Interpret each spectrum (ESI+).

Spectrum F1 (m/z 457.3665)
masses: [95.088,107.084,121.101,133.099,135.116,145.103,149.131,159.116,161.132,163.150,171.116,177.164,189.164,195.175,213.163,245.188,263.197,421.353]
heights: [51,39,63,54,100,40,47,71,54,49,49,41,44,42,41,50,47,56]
annotation: [null,"C8H11+","C9H13+","C10H13+","C10H15+",null,"C11H17+","C12H15+","C12H17+",null,"C13H15+",null,"C14H21+",null,"C16H21+","C17H25O+",null,null]
Call: Ion formula C30H49O3+; adduct and structure open. Confidence 1.00. Observed at 538 s.

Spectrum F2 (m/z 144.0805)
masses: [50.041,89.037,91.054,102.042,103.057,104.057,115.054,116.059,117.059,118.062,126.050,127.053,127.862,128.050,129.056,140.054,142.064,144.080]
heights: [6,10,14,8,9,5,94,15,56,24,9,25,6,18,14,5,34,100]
annotation: [null,"C7H5+ (C3H5N lost)","C7H7+ (C3H3N lost)",null,null,null,"C9H7+ (CH3N lost)",null,null,null,null,"C10H7+ (NH3 lost)",null,"C9H6N+ (CH4 lost)","C9H7N+•",null,null,"C10H10N+ (precursor)"]
Call: Ion formula C10H10N+; adduct and structure open. Likely class: Indoles and derivatives. Confidence 1.00. Observed at 80 s.

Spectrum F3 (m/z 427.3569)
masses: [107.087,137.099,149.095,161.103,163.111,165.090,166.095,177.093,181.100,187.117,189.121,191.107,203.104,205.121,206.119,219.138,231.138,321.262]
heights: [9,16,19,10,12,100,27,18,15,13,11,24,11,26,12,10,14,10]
annotation: [null,null,"C10H13O+",null,"C11H15O+","C10H13O2+",null,null,"C14H13+",null,null,"C12H15O2+","C13H15O2+","C13H17O2+",null,"C14H19O2+","C15H19O2+ (C14H28 lost)",null]
Call: Ion formula C29H47O2+; adduct and structure open. Likely class: Prenol lipids. Confidence 0.95. Observed at 725 s.

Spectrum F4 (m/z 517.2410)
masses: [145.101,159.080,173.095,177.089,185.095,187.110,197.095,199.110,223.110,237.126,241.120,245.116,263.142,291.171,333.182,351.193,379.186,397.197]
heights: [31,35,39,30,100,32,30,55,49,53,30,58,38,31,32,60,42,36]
annotation: ["C11H13+","C11H11O+","C12H13O+",null,"C13H13O+","C13H15O+","C14H13O+","C14H15O+","C16H15O+","C17H17O+","C16H17O2+","C15H17O3+","C19H19O+","C21H23O+","C23H25O2+ (C5H12O7 lost)","C23H27O3+ (C5H10O6 lost)","C24H27O4+ (C4H10O5 lost)","C24H29O5+ (C4H8O4 lost)"]
Call: C28H37O9+; most likely C28H36O9 as [M+H]+. No structure assigned. Confidence 0.93. Observed at 390 s.

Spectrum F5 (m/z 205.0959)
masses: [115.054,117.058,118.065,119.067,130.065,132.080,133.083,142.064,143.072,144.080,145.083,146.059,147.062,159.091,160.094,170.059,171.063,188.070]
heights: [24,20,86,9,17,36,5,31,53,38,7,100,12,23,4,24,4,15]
annotation: ["C9H7+ (C2H6N2O2 lost)","C8H7N+•","C8H8N+ from *c1c[nH]c2ccccc12",null,"C9H8N+ indolylmethyl (quinolinium)","C9H10N+ from *Cc1c[nH]c2ccccc12",null,"C10H8N+ (CH5NO2 lost)","C10H9N+•","C10H10N+ (CH3NO2 lost)",null,"C9H8NO+ (C2H5NO lost)",null,"C10H11N2+ tryptophan immonium",null,"C11H8NO+ (H2O + NH3 lost)",null,"C11H10NO2+ (NH3 lost)"]
Call: [M+H]+ of Tryptophan (C11H12N2O2); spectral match. NC(Cc1c[nH]c2ccccc12)C(=O)O. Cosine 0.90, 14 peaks. Observed at 55 s.

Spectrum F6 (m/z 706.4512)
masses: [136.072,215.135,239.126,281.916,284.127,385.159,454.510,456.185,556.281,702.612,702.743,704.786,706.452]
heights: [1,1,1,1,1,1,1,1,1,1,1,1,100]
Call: No annotation. Observed at 320 s.

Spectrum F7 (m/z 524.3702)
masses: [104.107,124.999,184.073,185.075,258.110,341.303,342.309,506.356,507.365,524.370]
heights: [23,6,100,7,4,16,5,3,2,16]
annotation: ["C5H14NO+","C2H6O4P+","C5H15NO4P+",null,null,"C21H41O3+ (C5H14NO4P lost)",null,null,null,"C26H55NO7P+ (precursor)"]
Call: LPC 18:0, C26H54NO7P, [M+H]+; lysophosphatidylcholine by its class-specific fragments. The spectrum gives chain length, not branching or attachment site. Observed at 606 s.

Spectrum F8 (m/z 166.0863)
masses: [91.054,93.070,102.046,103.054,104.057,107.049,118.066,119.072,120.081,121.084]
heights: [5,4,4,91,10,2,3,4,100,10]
annotation: ["C7H7+ (C2H5NO2 lost)",null,null,"C8H7+ (CH5NO2 lost)",null,null,null,null,"C8H10N+ (CH2O2 lost)",null]
Call: Ion formula C9H12NO2+; adduct and structure open. Likely class: Carboxylic acids and derivatives. Confidence 1.00. Observed at 34 s.

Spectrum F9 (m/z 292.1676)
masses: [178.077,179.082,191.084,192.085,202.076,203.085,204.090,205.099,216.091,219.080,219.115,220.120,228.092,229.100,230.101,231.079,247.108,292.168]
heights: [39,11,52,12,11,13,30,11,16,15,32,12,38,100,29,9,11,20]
annotation: ["C14H10+•",null,"C15H11+ (C5H11NO lost)",null,"C16H10+•","C16H11+ (C4H11NO lost)",null,"C16H13+ (C4H9NO lost)","C17H12+•","C16H11O+ (C4H11N lost)","C17H15+ (C3H7NO lost)",null,"C18H12+•","C18H13+ (C2H9NO lost)",null,null,null,"C20H22NO+ (precursor)"]
Call: Ion formula C20H22NO+; adduct and structure open. Confidence 0.95. Observed at 301 s.

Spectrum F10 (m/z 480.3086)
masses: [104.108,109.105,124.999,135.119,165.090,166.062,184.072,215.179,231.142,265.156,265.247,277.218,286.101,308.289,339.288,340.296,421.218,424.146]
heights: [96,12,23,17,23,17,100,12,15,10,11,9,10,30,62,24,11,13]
annotation: ["C5H14NO+",null,"C2H6O4P+",null,"C10H13O2+","C5H13NO3P+","C5H15NO4P+","C16H23+",null,"C12H26O4P+",null,null,null,null,"C21H39O3+ (C2H8NO4P lost)",null,null,null]
Call: Ion formula C23H47NO7P+; adduct and structure open. Likely class: Glycerophospholipids. Confidence 0.97. Observed at 559 s.

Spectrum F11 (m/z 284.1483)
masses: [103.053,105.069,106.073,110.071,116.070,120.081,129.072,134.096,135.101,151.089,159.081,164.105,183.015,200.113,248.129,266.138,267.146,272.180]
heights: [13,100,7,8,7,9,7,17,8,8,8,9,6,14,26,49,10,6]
annotation: ["C8H7+ (C6H15NO5 lost)","C8H9+ (C6H13NO5 lost)",null,null,"C5H10NO2+ (C9H12O3 lost)",null,null,"C9H12N+ (C5H10O5 lost)",null,null,null,"C10H14NO+ (C4H8O4 lost)",null,null,null,"C14H20NO4+ (H2O lost)",null,null]
Call: C14H22NO5+; most likely C14H21NO5 as [M+H]+. No structure assigned. Confidence 0.98. Observed at 48 s.
Candidates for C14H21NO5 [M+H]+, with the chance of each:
- 3,4,5,6-tetrahydroxy-2-(2-phenylethylamino)hexanal, O=CC(NCCc1ccccc1)C(O)C(O)C(O)CO, p=0.40
- OCC1OC(O)C(NCCc2ccccc2)C(O)C1O (in silico), p=0.07
- OCC1C(O)C(O)C(O)C(O)N1CCc1ccccc1, p=0.03
- none of these, p=0.50

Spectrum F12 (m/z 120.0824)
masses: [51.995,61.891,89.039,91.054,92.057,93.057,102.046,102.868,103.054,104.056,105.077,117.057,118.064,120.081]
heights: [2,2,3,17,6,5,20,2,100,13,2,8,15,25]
annotation: [null,null,null,"C7H7+ (CH3N lost)",null,null,"C8H6+•",null,"C8H7+ (NH3 lost)",null,null,null,null,"C8H10N+ (precursor)"]
Call: Ion formula C8H10N+; adduct and structure open. Confidence 0.92. Observed at 34 s.

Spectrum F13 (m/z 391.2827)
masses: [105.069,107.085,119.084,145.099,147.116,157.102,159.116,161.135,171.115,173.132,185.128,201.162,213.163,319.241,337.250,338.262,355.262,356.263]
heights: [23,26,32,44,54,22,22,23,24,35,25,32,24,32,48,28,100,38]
annotation: ["C8H9+","C8H11+","C9H11+",null,"C11H15+",null,"C12H15+",null,"C13H15+","C13H17+",null,"C15H21+ (C9H18O4 lost)","C16H21+ (C8H18O4 lost)","C24H31+ (H8O4 lost)","C24H33O+ (3 H2O lost)",null,"C24H35O2+ (2 H2O lost)",null]
Call: Ion formula C24H39O4+; adduct and structure open. Likely class: Steroids and steroid derivatives. Confidence 1.00. Observed at 333 s.

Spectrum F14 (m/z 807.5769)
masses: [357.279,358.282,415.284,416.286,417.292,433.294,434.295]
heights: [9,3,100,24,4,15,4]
annotation: ["C24H37O2+",null,"C26H39O4+",null,null,"C26H41O5+",null]
Call: Ion formula C48H80NaO8+; adduct and structure open. Likely class: Steroids and steroid derivatives. Confidence 1.00. Observed at 499 s.

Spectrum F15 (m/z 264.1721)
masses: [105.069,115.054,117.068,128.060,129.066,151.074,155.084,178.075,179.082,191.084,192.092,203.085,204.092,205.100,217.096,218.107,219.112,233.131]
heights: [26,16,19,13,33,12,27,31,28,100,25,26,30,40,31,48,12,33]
annotation: ["C8H9+ (C11H13N lost)","C9H7+ (C10H15N lost)","C9H9+ (C10H13N lost)",null,null,null,"C12H11+ (C7H11N lost)",null,null,"C15H11+ (C4H11N lost)","C15H12+•",null,"C16H12+•","C16H13+ (C3H9N lost)",null,"C17H14+•",null,"C18H17+ (CH5N lost)"]
Call: Ion formula C19H22N+; adduct and structure open. Likely class: Dibenzocycloheptenes. Confidence 1.00. Observed at 359 s.

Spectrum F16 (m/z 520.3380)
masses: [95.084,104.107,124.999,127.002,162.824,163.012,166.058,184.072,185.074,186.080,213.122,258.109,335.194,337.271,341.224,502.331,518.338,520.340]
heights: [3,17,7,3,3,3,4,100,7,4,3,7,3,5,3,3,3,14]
annotation: [null,"C5H14NO+","C2H6O4P+",null,null,null,null,"C5H15NO4P+",null,null,null,"C8H21NO6P+",null,"C21H37O3+ (C5H14NO4P lost)",null,null,null,null]
Call: Lipid: LPC 18:2 (C26H50NO7P, [M+H]+). Observed at 529 s.

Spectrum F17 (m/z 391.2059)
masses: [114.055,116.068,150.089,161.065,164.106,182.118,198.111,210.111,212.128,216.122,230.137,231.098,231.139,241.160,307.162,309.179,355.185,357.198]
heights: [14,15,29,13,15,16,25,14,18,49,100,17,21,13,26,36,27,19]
annotation: ["C5H8NO2+",null,null,null,"C10H14NO+","C10H16NO2+","C10H16NO3+ (C7H15NO5 lost)","C11H16NO3+ (C6H15NO5 lost)","C11H18NO3+ (C6H13NO5 lost)","C10H18NO4+ (C7H13NO4 lost)","C11H20NO4+ (C6H11NO4 lost)",null,null,null,"C16H23N2O4+ (CH8O4 lost)","C16H25N2O4+ (CH6O4 lost)","C17H27N2O6+ (2 H2O lost)",null]
Call: C17H31N2O8+; most likely C17H30N2O8 as [M+H]+. No structure assigned. Confidence 0.92. Observed at 81 s.
Candidates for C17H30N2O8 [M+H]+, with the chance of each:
- CC(C)CC(NCC(=O)C(O)C(O)C(O)CO)C(=O)N1CCCC1C(=O)O (in silico), p=0.12
- CCC(C)C(NCC(=O)C(O)C(O)C(O)CO)C(=O)N1CCCC1C(=O)O (in silico), p=0.04
- none of these, p=0.84

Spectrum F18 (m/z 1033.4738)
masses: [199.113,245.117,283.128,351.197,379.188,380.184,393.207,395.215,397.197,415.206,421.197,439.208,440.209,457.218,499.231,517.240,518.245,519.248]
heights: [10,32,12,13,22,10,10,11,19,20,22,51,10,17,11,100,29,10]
annotation: [null,"C15H17O3+",null,"C16H31O8+","C24H27O4+",null,"C18H33O9+",null,"C24H29O5+",null,"C26H29O5+","C26H31O6+",null,"C26H33O7+","C28H35O8+","C28H37O9+",null,null]
Call: Ion formula C56H73O18+; adduct and structure open. Confidence 0.98. Observed at 391 s.

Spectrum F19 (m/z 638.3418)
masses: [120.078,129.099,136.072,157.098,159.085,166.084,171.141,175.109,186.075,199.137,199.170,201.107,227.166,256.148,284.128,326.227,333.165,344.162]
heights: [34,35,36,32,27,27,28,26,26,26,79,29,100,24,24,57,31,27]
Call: Unknown. Observed at 298 s.

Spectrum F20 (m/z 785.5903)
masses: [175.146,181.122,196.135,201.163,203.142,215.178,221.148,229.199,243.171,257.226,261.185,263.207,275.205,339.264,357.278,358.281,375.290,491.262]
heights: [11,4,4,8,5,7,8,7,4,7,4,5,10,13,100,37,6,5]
annotation: ["C13H19+","C11H17O2+",null,"C15H21+","C14H19O+","C16H23+",null,null,"C17H23O+","C19H29+","C17H25O2+",null,null,"C24H35O+","C24H37O2+",null,null,"C27H39O8+"]
Call: Ion formula C48H81O8+; adduct and structure open. Likely class: Steroids and steroid derivatives. Confidence 1.00. Observed at 493 s.
Candidates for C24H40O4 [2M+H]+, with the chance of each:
- ChenoDeoxyCholic acid, CC(CCC(=O)O)C1CCC2C3C(O)CC4CC(O)CCC4(C)C3CCC12C, p=0.30
- Hyodeoxycholic acid, CC(CCC(=O)O)C1CCC2C3CC(O)C4CC(O)CCC4(C)C3CCC12C, p=0.09
- Deoxycholic acid, CC(CCC(=O)O)C1CCC2C3CCC4CC(O)CCC4(C)C3CC(O)C12C, p=0.08
- CC(CCC(=O)O)C1CCC2C3CCC4CC(O)CCC4(C)C3C(O)CC12C, p=0.07
- 1beta,3alpha-Dihydroxy-5beta-cholan-24-oic Acid, CC(CCC(=O)O)C1CCC2C3CCC4CC(O)CC(O)C4(C)C3CCC12C, p=0.05
- none of these, p=0.41

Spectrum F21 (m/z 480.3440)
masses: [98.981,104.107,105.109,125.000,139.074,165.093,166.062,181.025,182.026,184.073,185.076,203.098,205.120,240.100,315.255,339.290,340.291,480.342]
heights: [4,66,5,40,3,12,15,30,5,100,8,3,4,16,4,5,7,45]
annotation: [null,"C5H14NO+",null,"C2H6O4P+",null,null,"C5H13NO3P+","C5H10O5P+",null,null,null,null,null,null,null,"C21H39O3+ (C3H12NO3P lost)",null,"C24H51NO6P+ (precursor)"]
Call: C24H51NO6P+; most likely C24H50NO6P as [M+H]+. No structure assigned. Likely class: Glycerophospholipids. Confidence 0.96. Observed at 566 s.

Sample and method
Organism: Homo sapiens
Acquired on: maXis
Preparation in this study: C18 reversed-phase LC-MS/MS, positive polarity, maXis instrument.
Clinical group: inflammatory bowel disease
Material: stool
Method: C18 LC-MS/MS, positive mode, maXis
Data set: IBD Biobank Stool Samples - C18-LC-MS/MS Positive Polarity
